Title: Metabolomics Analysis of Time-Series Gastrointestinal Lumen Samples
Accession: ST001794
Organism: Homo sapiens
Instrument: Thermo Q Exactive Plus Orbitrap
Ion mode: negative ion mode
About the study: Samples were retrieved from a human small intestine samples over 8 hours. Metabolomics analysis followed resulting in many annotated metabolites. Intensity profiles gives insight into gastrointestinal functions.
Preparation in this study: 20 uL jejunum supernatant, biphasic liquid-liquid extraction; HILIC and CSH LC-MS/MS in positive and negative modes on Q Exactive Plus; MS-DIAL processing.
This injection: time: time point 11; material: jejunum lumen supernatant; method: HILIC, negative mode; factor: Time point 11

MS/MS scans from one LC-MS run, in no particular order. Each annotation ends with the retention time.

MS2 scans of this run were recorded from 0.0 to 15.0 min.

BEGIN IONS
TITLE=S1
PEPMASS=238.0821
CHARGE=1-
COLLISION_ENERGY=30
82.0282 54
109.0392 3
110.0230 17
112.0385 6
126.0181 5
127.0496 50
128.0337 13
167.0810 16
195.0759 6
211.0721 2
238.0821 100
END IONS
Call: Ion formula C10H12N3O4-; adduct and structure open. Likely class: Carboxylic acids and derivatives. RT 4.1 min.
Annotated peaks: 82.0282 C4H4NO- (C6H8N2O3 lost) | 109.0392 C5H5N2O- (C5H7NO3 lost) | 110.0230 C5H4NO2- (C5H8N2O2 lost) | 112.0385 C5H6NO2- (C5H6N2O2 lost) | 126.0181 C5H4NO3- (C5H8N2O lost) | 127.0496 C5H7N2O2- (C5H5NO2 lost) | 128.0337 C5H6NO3- (C5H6N2O lost) | 167.0810 C8H11N2O2- (C2HNO2 lost) | 195.0759 C9H11N2O3- (HNCO lost) | 238.0821 C10H12N3O4- precursor

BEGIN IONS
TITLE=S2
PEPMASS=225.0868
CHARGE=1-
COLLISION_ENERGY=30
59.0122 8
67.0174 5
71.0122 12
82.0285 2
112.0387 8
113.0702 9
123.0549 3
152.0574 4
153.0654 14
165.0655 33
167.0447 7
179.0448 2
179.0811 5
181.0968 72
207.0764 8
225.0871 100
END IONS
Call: Ion formula C10H13N2O4-; adduct and structure open. Likely class: Carboxylic acids and derivatives. RT 4.0 min.
Annotated peaks: 59.0122 C2H3O2- (C8H10N2O2 lost) | 67.0174 C4H3O- (C6H10N2O3 lost) | 71.0122 C3H3O2- (C7H10N2O2 lost) | 112.0387 C5H6NO2- (C5H7NO2 lost) | 113.0702 C5H9N2O- (C5H4O3 lost) | 123.0549 C6H7N2O- (C4H6O3 lost) | 153.0654 C7H9N2O2- (C3H4O2 lost) | 165.0655 C8H9N2O2- (C2H4O2 lost) | 167.0447 C7H7N2O3- (C3H6O lost) | 179.0811 C9H11N2O2- (CH2O2 lost) | 181.0968 C9H13N2O2- (CO2 lost) | 207.0764 C10H11N2O3- (H2O lost) | 225.0871 C10H13N2O4- precursor

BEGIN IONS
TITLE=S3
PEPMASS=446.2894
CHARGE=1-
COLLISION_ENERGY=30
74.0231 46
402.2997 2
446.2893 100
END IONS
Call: C26H40NO5-; most likely C26H41NO5 as [M-H]-. No structure assigned. Likely class: Steroids and steroid derivatives. RT 3.8 min.
Annotated peaks: 74.0231 C2H4NO2- | 402.2997 C25H40NO3- (CO2 lost) | 446.2893 C26H40NO5- precursor
Candidates for C26H41NO5 [M-H]-, with the chance of each: 7-oxo-glycolithocholate, CC(CCC(=O)NCC(=O)O)C1CCC2C3C(=O)CC4CC(O)CCC4(C)C3CCC12C (0.20) | CC(CCC(=O)NCC(=O)O)C1CCC2C3CCC4CC(=O)CCC4(C)C3CC(O)C12C (in silico) (0.05) | not listed (0.75)

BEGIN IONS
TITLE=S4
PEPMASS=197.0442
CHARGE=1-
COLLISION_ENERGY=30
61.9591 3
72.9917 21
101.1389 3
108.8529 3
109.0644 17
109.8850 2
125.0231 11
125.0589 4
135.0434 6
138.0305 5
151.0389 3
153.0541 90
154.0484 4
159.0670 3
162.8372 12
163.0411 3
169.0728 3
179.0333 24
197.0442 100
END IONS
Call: C9H9O5-; most likely C9H10O5 as [M-H]-. No structure assigned. RT 3.7 min.
Annotated peaks: 72.9917 C2HO3- (C7H8O2 lost) | 109.0644 C7H9O- (C2O4 lost) | 125.0231 C6H5O3- (C3H4O2 lost) | 125.0589 C7H9O2- (C2O3 lost) | 135.0434 C8H7O2- (CH2O3 lost) | 153.0541 C8H9O3- (CO2 lost) | 179.0333 C9H7O4- (H2O lost) | 197.0442 C9H9O5- precursor

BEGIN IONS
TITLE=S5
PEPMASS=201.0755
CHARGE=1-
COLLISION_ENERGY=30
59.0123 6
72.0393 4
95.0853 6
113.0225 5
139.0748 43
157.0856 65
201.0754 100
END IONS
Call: C9H13O5-; most likely C9H14O5 as [M-H]-. No structure assigned. RT 4.4 min.
Annotated peaks: 59.0123 C2H3O2- (C7H10O3 lost) | 95.0853 C7H11- (C2H2O5 lost) | 113.0225 C5H5O3- (C4H8O2 lost) | 139.0748 C8H11O2- (CH2O3 lost) | 157.0856 C8H13O3- (CO2 lost) | 201.0754 C9H13O5- precursor

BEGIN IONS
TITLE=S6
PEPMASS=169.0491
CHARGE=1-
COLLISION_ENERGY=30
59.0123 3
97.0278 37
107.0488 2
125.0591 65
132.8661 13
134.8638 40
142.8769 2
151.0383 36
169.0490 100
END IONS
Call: C8H9O4-; most likely C8H10O4 as [M-H]-. No structure assigned. RT 4.2 min.
Annotated peaks: 59.0123 C2H3O2- (C6H6O2 lost) | 97.0278 C5H5O2- (C3H4O2 lost) | 125.0591 C7H9O2- (CO2 lost) | 151.0383 C8H7O3- (H2O lost) | 169.0490 C8H9O4- precursor
Candidates for C8H10O4 [M-H]-, with the chance of each: cyclohex-4-ene-1,2-dicarboxylic acid, O=C(O)C1CC=CCC1C(=O)O (0.27) | Ficifuranone B, CC1=C(CCC(=O)O)COC1=O (0.04) | not listed (0.69)

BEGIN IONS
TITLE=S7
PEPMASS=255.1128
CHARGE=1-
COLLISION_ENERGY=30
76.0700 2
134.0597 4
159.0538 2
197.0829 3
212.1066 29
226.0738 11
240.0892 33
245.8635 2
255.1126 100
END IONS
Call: C15H15N2O2-; most likely C15H16N2O2 as [M-H]-. No structure assigned. RT 4.2 min.
Annotated peaks: 134.0597 C8H8NO- (C7H7NO lost) | 159.0538 C9H7N2O- (C6H8O lost) | 212.1066 C14H14NO- (HNCO lost) | 226.0738 C13H10N2O2-• | 240.0892 C14H12N2O2-• | 255.1126 C15H15N2O2- precursor

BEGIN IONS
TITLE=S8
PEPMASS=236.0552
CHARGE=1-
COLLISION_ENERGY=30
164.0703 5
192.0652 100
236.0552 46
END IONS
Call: C11H10NO5-; most likely C11H11NO5 as [M-H]-. No structure assigned. RT 3.9 min.
Annotated peaks: 164.0703 C9H10NO2- (C2O3 lost) | 192.0652 C10H10NO3- (CO2 lost) | 236.0552 C11H10NO5- precursor
Candidates for C11H11NO5 [M-H]-, with the chance of each: O=C(CN1C(=O)CCC1C(=O)O)c1ccco1 (0.28) | 1-(furan-2-carbonyl)-5-oxopiperidine-2-carboxylic acid, O=C1CCC(C(=O)O)N(C(=O)c2ccco2)C1 (0.06) | not listed (0.66)

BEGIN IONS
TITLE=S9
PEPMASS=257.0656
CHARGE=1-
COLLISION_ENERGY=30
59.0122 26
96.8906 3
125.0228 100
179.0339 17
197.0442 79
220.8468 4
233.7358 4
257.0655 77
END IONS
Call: Ion formula C11H13O7-; adduct and structure open. RT 3.6 min.
Annotated peaks: 59.0122 C2H3O2- (C9H10O5 lost) | 125.0228 C6H5O3- (C5H8O4 lost) | 179.0339 C9H7O4- (C2H6O3 lost) | 197.0442 C9H9O5- (C2H4O2 lost) | 257.0655 C11H13O7- precursor

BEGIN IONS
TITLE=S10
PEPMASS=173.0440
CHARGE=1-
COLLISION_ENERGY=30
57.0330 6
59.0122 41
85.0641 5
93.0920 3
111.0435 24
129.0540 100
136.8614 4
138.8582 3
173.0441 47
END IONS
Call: C7H9O5-; most likely C7H10O5 as [M-H]-. No structure assigned. RT 3.5 min.
Annotated peaks: 57.0330 C3H5O- (C4H4O4 lost) | 59.0122 C2H3O2- (C5H6O3 lost) | 85.0641 C5H9O- (C2O4 lost) | 111.0435 C6H7O2- (CH2O3 lost) | 129.0540 C6H9O3- (CO2 lost) | 173.0441 C7H9O5- precursor
Candidates for C7H10O5 [M-H]-, with the chance of each: 2-Oxoheptanedioic acid, O=C(O)CCCCC(=O)C(=O)O (0.23) | 2-(2-oxopropyl)butanedioic acid, CC(=O)CC(CC(=O)O)C(=O)O (0.07) | not listed (0.70)

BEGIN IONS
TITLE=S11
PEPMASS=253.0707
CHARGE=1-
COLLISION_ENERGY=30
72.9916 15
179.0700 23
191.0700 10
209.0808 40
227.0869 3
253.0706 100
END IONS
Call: Ion formula C12H13O6-; adduct and structure open. RT 4.0 min.
Annotated peaks: 72.9916 C2HO3- (C10H12O3 lost) | 179.0700 C10H11O3- (C2H2O3 lost) | 191.0700 C11H11O3- (CH2O3 lost) | 209.0808 C11H13O4- (CO2 lost) | 253.0706 C12H13O6- precursor

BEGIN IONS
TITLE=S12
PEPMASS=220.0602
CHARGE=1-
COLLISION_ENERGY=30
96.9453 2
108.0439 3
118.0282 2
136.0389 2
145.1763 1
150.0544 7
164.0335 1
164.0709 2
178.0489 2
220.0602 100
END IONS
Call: C11H10NO4-; most likely C11H11NO4 as [M-H]-. No structure assigned. RT 4.1 min.
Annotated peaks: 108.0439 C6H6NO- (C5H4O3 lost) | 118.0282 C7H4NO- (C4H6O3 lost) | 136.0389 C7H6NO2- (C4H4O2 lost) | 150.0544 C8H8NO2- (C3H2O2 lost) | 164.0335 C8H6NO3- (C3H4O lost) | 164.0709 C9H10NO2- (C2O2 lost) | 178.0489 C9H8NO3- (C2H2O lost) | 220.0602 C11H10NO4- precursor

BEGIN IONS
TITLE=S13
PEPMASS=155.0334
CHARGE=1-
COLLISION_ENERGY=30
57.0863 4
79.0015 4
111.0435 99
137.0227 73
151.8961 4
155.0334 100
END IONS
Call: Ion formula probably C7H7O4-. RT 4.1 min.
Annotated peaks: 111.0435 C6H7O2- (CO2 lost) | 137.0227 C7H5O3- (H2O lost) | 155.0334 C7H7O4- precursor
Candidates for C7H8O4 [M-H]-, with the chance of each: 4,5-dihydroxycyclohexa-1,5-diene-1-carboxylic acid, O=C(O)C1=CCC(O)C(O)=C1 (0.13) | 4-carboxymethyl-3-methylbut-2-en-1,4-olide, CC1=CC(=O)OC1CC(=O)O (0.07) | O=C(O)C1=CC=CC(O)C1O (0.07) | 3-oxo-2-oxabicyclo[2.2.1]heptane-5-carboxylic acid, O=C(O)C1CC2CC1C(=O)O2 (0.03) | not listed (0.70)

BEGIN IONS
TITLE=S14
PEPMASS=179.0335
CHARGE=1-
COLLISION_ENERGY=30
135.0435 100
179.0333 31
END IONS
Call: C9H7O4-; most likely C9H8O4 as [M-H]-. No structure assigned. RT 4.3 min.
Annotated peaks: 135.0435 C8H7O2- (CO2 lost) | 179.0333 C9H7O4- precursor
Candidates for C9H8O4 [M-H]-, with the chance of each: Caffeic acid, O=C(O)C=Cc1ccc(O)c(O)c1 (0.34) | 2,3-Dihydroxycinnamic acid, O=C(O)C=Cc1cccc(O)c1O (0.07) | COC(=O)c1ccc(C(=O)O)cc1 (0.06) | not listed (0.53)

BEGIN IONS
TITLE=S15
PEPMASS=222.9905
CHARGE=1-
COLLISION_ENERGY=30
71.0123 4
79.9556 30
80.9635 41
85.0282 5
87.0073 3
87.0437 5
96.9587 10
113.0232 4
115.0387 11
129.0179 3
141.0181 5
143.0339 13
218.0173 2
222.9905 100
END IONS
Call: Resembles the [M-H]- spectrum of 3-Hydroxy-2-methyl-4-pyrone sulfate (Cc1occc(=O)c1OS(=O)(=O)O, m/z 204.9812); the precursor differs by +H2O. That gives C6H7O7S-. Treat the relationship as a lead only. RT 3.8 min.
Annotated peaks: 80.9635 HO3S- (C6H6O4 lost) | 87.0073 C3H3O3- (C3H4O4S lost) | 87.0437 C4H7O2- (C2O5S lost) | 113.0232 C5H5O3- (CH2O4S lost) | 115.0387 C5H7O3- (CO4S lost) | 143.0339 C6H7O4- (SO3 lost) | 222.9905 C6H7O7S- precursor
